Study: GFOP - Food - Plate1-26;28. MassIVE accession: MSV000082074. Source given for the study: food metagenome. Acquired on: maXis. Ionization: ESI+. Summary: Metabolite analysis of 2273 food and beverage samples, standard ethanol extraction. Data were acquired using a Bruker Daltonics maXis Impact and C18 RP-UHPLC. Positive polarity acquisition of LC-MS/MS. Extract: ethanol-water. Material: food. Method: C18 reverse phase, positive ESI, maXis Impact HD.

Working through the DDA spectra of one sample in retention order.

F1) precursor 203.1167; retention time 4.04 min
**Low abundance (below 10%)** 115.053 [C9H7+ (loss of C3H8N2O)] 145.083 155.059 [C10H7N2+ (loss of C2H8O)]
**Less abundant (10-50%)** 117.068 [C9H9+ (loss of C3H6N2O)] 143.072
**Abundant (above 50% of base peak)** 144.080 [C10H10N+ (loss of C2H5NO)]
Assignment: Putatively N-Acetyltryptamine (C12H14N2O, [M+H]+): CC(=O)NCCc1c[nH]c2ccccc12 Stereochemistry is not determined.

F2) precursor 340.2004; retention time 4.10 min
**Low abundance (below 10%)** 111.090 [C6H11N2+] 143.072 145.083 198.131
**Less abundant (10-50%)** 340.200 [C20H26N3O2+ (precursor)]
**Abundant (above 50% of base peak)** 144.080 [C10H10N+] 197.127 [C10H17N2O2+]
Assignment: The ion is C20H26N3O2+. Estimated probability 0.97.

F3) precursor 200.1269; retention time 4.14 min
**Low abundance (below 10%)** 121.088 144.080 155.124 158.116 [C8H16NO2+ (loss of C2H2O)] 200.129 [C10H18NO3+ (precursor)]
**Less abundant (10-50%)** 95.085 [C7H11+] 96.082 [C6H10N+] 136.112 [C9H14N+ (loss of CH2O2 + H2O)]
**Abundant (above 50% of base peak)** 112.111 [C7H14N+ (loss of C3H4O3)] 154.122 [C9H16NO+ (loss of CH2O2)]
Assignment: Likely formula C10H17NO3 ([M+H]+, ion C10H18NO3+). Estimated probability 0.73.
Structure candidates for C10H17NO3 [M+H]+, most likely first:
3-methyl-2-[[(Z)-4-oxopent-2-en-2-yl]amino]butanoic acid, CC(=O)C=C(C)NC(C(=O)O)C(C)C: 0.45
something else: 0.55

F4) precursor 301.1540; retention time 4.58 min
**Low abundance (below 10%)** 130.064 [C9H8N+] 158.097 [C11H12N+] 186.090 237.098 256.112 301.151 [C17H21N2O3+ (precursor)]
**Less abundant (10-50%)** 145.083 171.090 [C11H11N2+] 255.111 [C15H15N2O2+ (loss of C2H6O)]
**Abundant (above 50% of base peak)** 144.080 [C10H10N+]
Assignment: Likely formula C17H20N2O3 ([M+H]+, ion C17H21N2O3+). Estimated probability 0.91.
Structure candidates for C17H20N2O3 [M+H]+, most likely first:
CCOC(=O)C(C(C)=O)C1NCCc2c1[nH]c1ccccc21: 0.14
CCOC(=O)C1CNCC(C(C)=O)c2c1[nH]c1ccccc21: 0.10
CCOC(=O)CC(=O)CC1NCCc2c1[nH]c1ccccc21: 0.06
CCOC(=O)CC(=O)C=CNCCc1c[nH]c2ccccc12: 0.04
CCOC(=O)C(C=NCCc1c[nH]c2ccccc12)C(C)=O (in silico): 0.04
something else: 0.62

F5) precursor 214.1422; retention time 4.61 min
**Low abundance (below 10%)** 109.099 [C8H13+] 110.095 [C7H12N+]
**Less abundant (10-50%)** 96.082 [C6H10N+] 100.076 [C5H10NO+] 112.076 [C6H10NO+] 126.127 [C8H16N+ (loss of C3H4O3)] 150.125 172.128 214.142 [C11H20NO3+ (precursor)]
**Abundant (above 50% of base peak)** 168.136 [C10H18NO+ (loss of CH2O2)]
Assignment: Likely formula C11H19NO3 ([M+H]+, ion C11H20NO3+). Estimated probability 0.96.
Structure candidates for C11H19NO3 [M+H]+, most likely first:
4-methyl-2-[[(Z)-4-oxopent-2-en-2-yl]amino]pentanoic acid, CC(=O)C=C(C)NC(CC(C)C)C(=O)O: 0.15
CCC(C)C(NC(C)=CC(C)=O)C(=O)O (in silico): 0.09
something else: 0.76
